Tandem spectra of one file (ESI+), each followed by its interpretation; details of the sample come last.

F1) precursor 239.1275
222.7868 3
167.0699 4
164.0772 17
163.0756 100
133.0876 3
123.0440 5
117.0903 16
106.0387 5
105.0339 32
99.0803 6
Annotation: C13H19O4+; most likely C13H18O4 as [M+H]+. No structure assigned. Likely class: Benzene and substituted derivatives. RT 4.2 min.
Fragment ions: 99.0803 C6H11O+ (loss of C7H8O3); 105.0339 C7H5O+ (loss of C6H14O3); 117.0903 C6H13O2+ (loss of C7H6O2); 123.0440 C7H7O2+ (loss of C6H12O2); 163.0756 C10H11O2+ (loss of C3H8O2)
Ranked candidates for C13H18O4 [M+H]+: 1-(2-hydroxypropoxy)propan-2-yl benzoate, CC(O)COCC(C)OC(=O)c1ccccc1: 0.30; 3-(3-hydroxypropoxy)propyl benzoate, O=C(OCCCOCCCO)c1ccccc1: 0.12; 2-(2-hydroxypropoxy)propyl benzoate, CC(O)COC(C)COC(=O)c1ccccc1: 0.06; 1-(1-hydroxypropan-2-yloxy)propan-2-yl benzoate, CC(CO)OCC(C)OC(=O)c1ccccc1: 0.06; 2-(1-hydroxypropan-2-yloxy)propyl benzoate, CC(CO)OC(C)COC(=O)c1ccccc1: 0.03; not listed: 0.43

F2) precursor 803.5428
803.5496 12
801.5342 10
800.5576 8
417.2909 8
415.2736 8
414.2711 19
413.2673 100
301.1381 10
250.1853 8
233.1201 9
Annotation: The ion is C48H76NaO8+. RT 8.7 min.

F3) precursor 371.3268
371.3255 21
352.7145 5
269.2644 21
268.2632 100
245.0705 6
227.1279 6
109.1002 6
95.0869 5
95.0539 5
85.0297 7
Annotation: The ion is C21H43N2O3+. RT 5.4 min.
Fragment ions: 109.1002 C8H13+; 268.2632 C17H34NO+ (loss of C4H9NO2); 371.3255 precursor

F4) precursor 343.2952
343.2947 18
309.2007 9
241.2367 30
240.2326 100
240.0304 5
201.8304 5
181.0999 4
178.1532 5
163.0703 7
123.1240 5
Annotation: The ion is C19H39N2O3+. Likely class: Carboxylic acids and derivatives. RT 4.8 min.
Fragment ions: 240.2326 C15H30NO+ (loss of C4H9NO2); 343.2947 precursor

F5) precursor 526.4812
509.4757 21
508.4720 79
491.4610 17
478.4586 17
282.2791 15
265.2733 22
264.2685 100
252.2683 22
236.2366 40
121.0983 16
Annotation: The ion is C32H64NO4+. RT 9.4 min.
Fragment ions: 236.2366 C16H30N+; 252.2683 C17H34N+; 264.2685 C18H34N+; 282.2791 C18H36NO+; 508.4720 C32H62NO3+ (loss of H2O)

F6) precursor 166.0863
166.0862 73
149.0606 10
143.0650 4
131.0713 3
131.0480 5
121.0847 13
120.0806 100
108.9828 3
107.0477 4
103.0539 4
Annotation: C9H12NO2+; most likely C9H11NO2 as [M+H]+. No structure assigned. RT 0.8 min.
Fragment ions: 103.0539 C8H7+ (loss of CH5NO2); 120.0806 C8H10N+ (loss of CH2O2); 149.0606 C9H9O2+ (loss of NH3); 166.0862 precursor

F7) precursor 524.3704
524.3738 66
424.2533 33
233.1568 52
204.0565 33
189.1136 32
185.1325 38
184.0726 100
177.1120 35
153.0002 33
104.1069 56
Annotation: Level 3: LPC 18:0 | C26H54NO7P | [M+H]+. RT 6.7 min.
Fragment ions: 104.1069 C5H14NO+; 184.0726 C5H15NO4P+; 185.1325 C14H17+; 524.3738 precursor

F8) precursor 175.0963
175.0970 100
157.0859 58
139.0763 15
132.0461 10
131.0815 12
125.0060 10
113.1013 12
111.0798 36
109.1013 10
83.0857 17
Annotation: C8H15O4+; most likely C8H14O4 as [M+H]+. No structure assigned. RT 2.8 min.
Fragment ions: 83.0857 C6H11+ (loss of C2H4O4); 111.0798 C7H11O+ (loss of CH2O2 + H2O); 139.0763 C8H11O2+ (loss of 2 H2O); 157.0859 C8H13O3+ (loss of H2O); 175.0970 precursor
Ranked candidates for C8H14O4 [M+H]+: Suberic acid, O=C(O)CCCCCCC(=O)O: 0.21; not listed: 0.79

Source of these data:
Sample origin: Homo sapiens
Instrument: maXis
Study design: Skin swabs from a single volunteer were collected at psoriasis lesions and at nearby healthy skin to compare skin metabolites. The design is a pilot observational comparison of lesional versus healthy skin, with blanks and empty swabs.
Run details: clinical group: psoriasis; method: C18 reverse phase, ESI positive, maXis; material: skin swab; extract: ethanol-water (1:1)
Project: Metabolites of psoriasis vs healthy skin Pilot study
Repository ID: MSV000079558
